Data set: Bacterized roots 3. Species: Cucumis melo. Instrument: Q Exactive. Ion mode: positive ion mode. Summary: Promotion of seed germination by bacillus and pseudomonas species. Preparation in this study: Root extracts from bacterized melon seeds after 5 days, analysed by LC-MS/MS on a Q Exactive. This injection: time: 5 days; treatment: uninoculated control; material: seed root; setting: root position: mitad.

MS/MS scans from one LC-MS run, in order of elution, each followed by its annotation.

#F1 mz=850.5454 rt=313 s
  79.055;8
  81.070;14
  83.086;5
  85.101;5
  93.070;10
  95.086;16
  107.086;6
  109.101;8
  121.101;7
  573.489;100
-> Fragments are those of a phosphatidylinositol. Mass fits PI 34:3, C43H77O13P, as [M+NH4]+. Sum composition; the individual chains are not resolved.
Peak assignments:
  79.055 = C6H7+
  81.070 = C6H9+
  83.086 = C6H11+
  85.101 = C6H13+
  93.070 = C7H9+
  95.086 = C7H11+
  107.086 = C8H11+
  109.101 = C8H13+
  121.101 = C9H13+
  573.489 = C37H65O4+

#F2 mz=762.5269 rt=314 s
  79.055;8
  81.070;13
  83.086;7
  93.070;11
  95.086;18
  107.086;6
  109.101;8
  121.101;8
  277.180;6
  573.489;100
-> Lipid: PG 34:3 (C40H73O10P, [M+NH4]+).
Peak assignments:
  79.055 = C6H7+
  81.070 = C6H9+
  83.086 = C6H11+
  93.070 = C7H9+
  95.086 = C7H11+
  107.086 = C8H11+
  109.101 = C8H13+
  121.101 = C9H13+
  277.180 = C17H25O3+
  573.489 = C37H65O4+

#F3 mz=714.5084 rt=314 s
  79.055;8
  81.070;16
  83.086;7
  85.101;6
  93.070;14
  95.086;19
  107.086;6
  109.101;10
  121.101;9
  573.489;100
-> Fragments are those of a phosphatidylethanolamine. Mass fits PE 34:3, C39H72NO8P, as [M+H]+. Sum composition; the individual chains are not resolved.
Peak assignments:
  79.055 = C6H7+
  81.070 = C6H9+
  83.086 = C6H11+
  85.101 = C6H13+
  93.070 = C7H9+
  95.086 = C7H11+
  107.086 = C8H11+
  109.101 = C8H13+
  121.101 = C9H13+
  573.489 = C37H65O4+

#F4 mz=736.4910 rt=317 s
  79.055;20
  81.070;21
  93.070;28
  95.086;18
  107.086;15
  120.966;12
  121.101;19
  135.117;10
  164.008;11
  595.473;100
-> phosphatidylethanolamine; PE 36:6; C41H70NO8P; [M+H]+. Sum composition; the individual chains are not resolved.
Peak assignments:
  79.055 = C6H7+
  81.070 = C6H9+
  93.070 = C7H9+
  95.086 = C7H11+
  107.086 = C8H11+
  121.101 = C9H13+
  135.117 = C10H15+
  595.473 = C39H63O4+

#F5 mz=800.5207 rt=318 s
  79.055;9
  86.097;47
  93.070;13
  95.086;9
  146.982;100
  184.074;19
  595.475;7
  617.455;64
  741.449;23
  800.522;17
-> Likely formula C44H76NO8P ([M+Na]+, ion C44H76NNaO8P+). Class: Glycerophospholipids. Estimated probability 0.95.
Peak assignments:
  79.055 = C6H7+
  86.097 = C5H12N+
  93.070 = C7H9+
  95.086 = C7H11+
  146.982 = C2H5NaO4P+
  741.449 = C41H67NaO8P+ (C3H9N lost)
  800.522 = C44H76NNaO8P+ precursor

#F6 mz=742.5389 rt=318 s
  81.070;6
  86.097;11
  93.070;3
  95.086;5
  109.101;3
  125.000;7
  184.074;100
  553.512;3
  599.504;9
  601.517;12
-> Composition C41H77NO8P+; not identified further. Class: Glycerophospholipids. Estimated probability 1.00.
Peak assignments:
  81.070 = C6H9+
  86.097 = C5H12N+
  95.086 = C7H11+
  125.000 = C2H6O4P+
  184.074 = C5H15NO4P+
  599.504 = C39H67O4+

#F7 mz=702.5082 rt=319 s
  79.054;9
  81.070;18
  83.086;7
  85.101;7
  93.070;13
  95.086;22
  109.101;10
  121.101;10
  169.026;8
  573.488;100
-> Composition C38H73NO8P+; not identified further. Class: Glycerophospholipids. Estimated probability 0.99.
Peak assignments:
  79.054 = C6H7+
  81.070 = C6H9+
  83.086 = C6H11+
  85.101 = C6H13+
  93.070 = C7H9+
  95.086 = C7H11+
  109.101 = C8H13+
  121.101 = C9H13+
  169.026 = C4H10O5P+
  573.488 = C37H65O4+

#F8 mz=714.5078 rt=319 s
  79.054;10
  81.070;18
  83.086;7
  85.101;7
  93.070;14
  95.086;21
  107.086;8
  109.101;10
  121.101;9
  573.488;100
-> Fragments are those of a phosphatidylethanolamine. Mass fits PE 34:3, C39H72NO8P, as [M+H]+. Only the total of carbons and double bonds is known.
Peak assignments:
  79.054 = C6H7+
  81.070 = C6H9+
  83.086 = C6H11+
  85.101 = C6H13+
  93.070 = C7H9+
  95.086 = C7H11+
  107.086 = C8H11+
  109.101 = C8H13+
  121.101 = C9H13+
  573.488 = C37H65O4+

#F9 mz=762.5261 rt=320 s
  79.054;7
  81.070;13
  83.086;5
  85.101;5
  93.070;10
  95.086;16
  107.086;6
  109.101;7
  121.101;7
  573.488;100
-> Fragments are those of a phosphatidylglycerol (or its isomer BMP). Mass fits PG 34:3, C40H73O10P, as [M+NH4]+.
Peak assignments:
  79.054 = C6H7+
  81.070 = C6H9+
  83.086 = C6H11+
  85.101 = C6H13+
  93.070 = C7H9+
  95.086 = C7H11+
  107.086 = C8H11+
  109.101 = C8H13+
  121.101 = C9H13+
  573.488 = C37H65O4+

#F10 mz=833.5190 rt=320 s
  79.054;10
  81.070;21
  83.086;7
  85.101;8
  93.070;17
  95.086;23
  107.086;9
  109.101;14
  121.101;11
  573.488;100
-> Likely formula C43H77O13P ([M+H]+, ion C43H78O13P+). Class: Glycerophospholipids. Estimated probability 0.99.
Peak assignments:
  79.054 = C6H7+
  81.070 = C6H9+
  83.086 = C6H11+
  85.101 = C6H13+
  93.070 = C7H9+
  95.086 = C7H11+
  107.086 = C8H11+
  109.101 = C8H13+
  121.101 = C9H13+
  573.488 = C37H65O4+

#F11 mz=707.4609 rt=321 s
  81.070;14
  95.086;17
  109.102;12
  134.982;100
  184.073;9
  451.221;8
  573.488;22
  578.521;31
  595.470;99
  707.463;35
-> Likely formula C38H69O8P ([M+Na]+, ion C38H69NaO8P+). Class: Glycerophospholipids. Estimated probability 0.94.
Structure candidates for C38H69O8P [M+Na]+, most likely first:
  0.30 CCC=CCC=CCC=CCCCCCCCC(=O)OC(COC(=O)CCCCCCCCCCCCCCC)COP(=O)(O)OC
  0.04 CCC=CCC=CCC=CCCCCCCCC(=O)OCC(COP(=O)(O)OC)OC(=O)CCCCCCCCCCCCCCC (in silico)
  0.03 CCCCC=CCC=CCCCCCCCC(=O)OC(COC(=O)CCCCCCCC=CCCCCCCC)COP(=O)(O)OC
  0.63 none of these
Peak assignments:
  81.070 = C6H9+
  95.086 = C7H11+
  109.102 = C8H13+
  134.982 = CH5NaO4P+
  451.221 = C22H37NaO6P+
  707.463 = C38H69NaO8P+ precursor

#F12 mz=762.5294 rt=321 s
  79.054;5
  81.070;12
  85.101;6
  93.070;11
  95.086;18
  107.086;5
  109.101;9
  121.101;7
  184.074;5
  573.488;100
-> [M+NH4]+ of PG 34:3, C40H73O10P (rule-based lipid annotation). Only the total of carbons and double bonds is known.
Peak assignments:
  79.054 = C6H7+
  81.070 = C6H9+
  85.101 = C6H13+
  93.070 = C7H9+
  95.086 = C7H11+
  107.086 = C8H11+
  109.101 = C8H13+
  121.101 = C9H13+
  573.488 = C37H65O4+

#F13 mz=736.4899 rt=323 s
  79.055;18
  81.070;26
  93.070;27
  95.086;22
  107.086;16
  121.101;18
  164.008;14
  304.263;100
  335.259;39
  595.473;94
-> Fragments are those of a phosphatidylethanolamine. Mass fits PE 36:6, C41H70NO8P, as [M+H]+. Sum composition; the individual chains are not resolved.
Peak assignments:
  79.055 = C6H7+
  81.070 = C6H9+
  93.070 = C7H9+
  95.086 = C7H11+
  107.086 = C8H11+
  121.101 = C9H13+
  304.263 = C20H34NO+
  335.259 = C21H35O3+
  595.473 = C39H63O4+

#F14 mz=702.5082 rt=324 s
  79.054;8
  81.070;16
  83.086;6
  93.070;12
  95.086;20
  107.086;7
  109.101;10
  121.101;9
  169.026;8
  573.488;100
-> Composition C38H73NO8P+; not identified further. Class: Glycerophospholipids. Estimated probability 0.99.
Peak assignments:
  79.054 = C6H7+
  81.070 = C6H9+
  83.086 = C6H11+
  93.070 = C7H9+
  95.086 = C7H11+
  107.086 = C8H11+
  109.101 = C8H13+
  121.101 = C9H13+
  169.026 = C4H10O5P+
  573.488 = C37H65O4+

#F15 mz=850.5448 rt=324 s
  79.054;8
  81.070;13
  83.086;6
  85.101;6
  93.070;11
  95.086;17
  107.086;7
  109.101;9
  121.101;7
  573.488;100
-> Fragments are those of a phosphatidylinositol. Mass fits PI 34:3, C43H77O13P, as [M+NH4]+. Only the total of carbons and double bonds is known.
Peak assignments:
  79.054 = C6H7+
  81.070 = C6H9+
  83.086 = C6H11+
  85.101 = C6H13+
  93.070 = C7H9+
  95.086 = C7H11+
  107.086 = C8H11+
  109.101 = C8H13+
  121.101 = C9H13+
  573.488 = C37H65O4+

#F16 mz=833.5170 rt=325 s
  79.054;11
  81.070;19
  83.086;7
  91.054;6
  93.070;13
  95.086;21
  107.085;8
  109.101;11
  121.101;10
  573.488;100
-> Likely formula C43H77O13P ([M+H]+, ion C43H78O13P+). Class: Glycerophospholipids. Estimated probability 0.99.
Peak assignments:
  79.054 = C6H7+
  81.070 = C6H9+
  83.086 = C6H11+
  91.054 = C7H7+
  93.070 = C7H9+
  95.086 = C7H11+
  107.085 = C8H11+
  109.101 = C8H13+
  121.101 = C9H13+
  573.488 = C37H65O4+

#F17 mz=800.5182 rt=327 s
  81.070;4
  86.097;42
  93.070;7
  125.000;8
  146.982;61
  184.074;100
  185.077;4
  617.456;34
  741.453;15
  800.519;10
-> Composition C44H76NNaO8P+; not identified further. Class: Glycerophospholipids. Estimated probability 0.97.
Peak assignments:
  81.070 = C6H9+
  86.097 = C5H12N+
  93.070 = C7H9+
  146.982 = C2H5NaO4P+
  800.519 = C44H76NNaO8P+ precursor

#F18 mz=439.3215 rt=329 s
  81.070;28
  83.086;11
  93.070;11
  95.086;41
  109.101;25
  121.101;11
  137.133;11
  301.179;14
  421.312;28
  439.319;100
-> Composition C29H43O3+; not identified further. Class: Steroids and steroid derivatives. Estimated probability 0.98.
Structure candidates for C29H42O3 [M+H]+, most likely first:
  0.09 C=C(C)C(C=CC(C)C1CCC2C3CC(=O)C4CC(=O)CCC4(C)C3C(=O)CC12C)CC (in silico)
  0.08 C=C(C)C(C=CC(C)C1CCC2C1(C)CCC1C23C=CC2(CC(=O)CCC12C)OO3)CC (in silico)
  0.83 none of these
Peak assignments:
  81.070 = C6H9+
  83.086 = C6H11+
  93.070 = C7H9+
  95.086 = C7H11+
  109.101 = C8H13+
  121.101 = C9H13+
  137.133 = C10H17+
  301.179 = C19H25O3+
  421.312 = C29H41O2+ (H2O lost)
  439.319 = C29H43O3+ precursor

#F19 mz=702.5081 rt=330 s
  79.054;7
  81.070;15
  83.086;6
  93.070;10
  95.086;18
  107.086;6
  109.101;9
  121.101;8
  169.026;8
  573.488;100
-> Composition C38H73NO8P+; not identified further. Class: Glycerophospholipids. Estimated probability 0.99.
Peak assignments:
  79.054 = C6H7+
  81.070 = C6H9+
  83.086 = C6H11+
  93.070 = C7H9+
  95.086 = C7H11+
  107.086 = C8H11+
  109.101 = C8H13+
  121.101 = C9H13+
  169.026 = C4H10O5P+
  573.488 = C37H65O4+

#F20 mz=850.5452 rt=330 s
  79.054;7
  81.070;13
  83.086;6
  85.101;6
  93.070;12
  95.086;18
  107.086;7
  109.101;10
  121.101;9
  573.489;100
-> phosphatidylinositol; PI 34:3; C43H77O13P; [M+NH4]+.
Peak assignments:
  79.054 = C6H7+
  81.070 = C6H9+
  83.086 = C6H11+
  85.101 = C6H13+
  93.070 = C7H9+
  95.086 = C7H11+
  107.086 = C8H11+
  109.101 = C8H13+
  121.101 = C9H13+
  573.489 = C37H65O4+
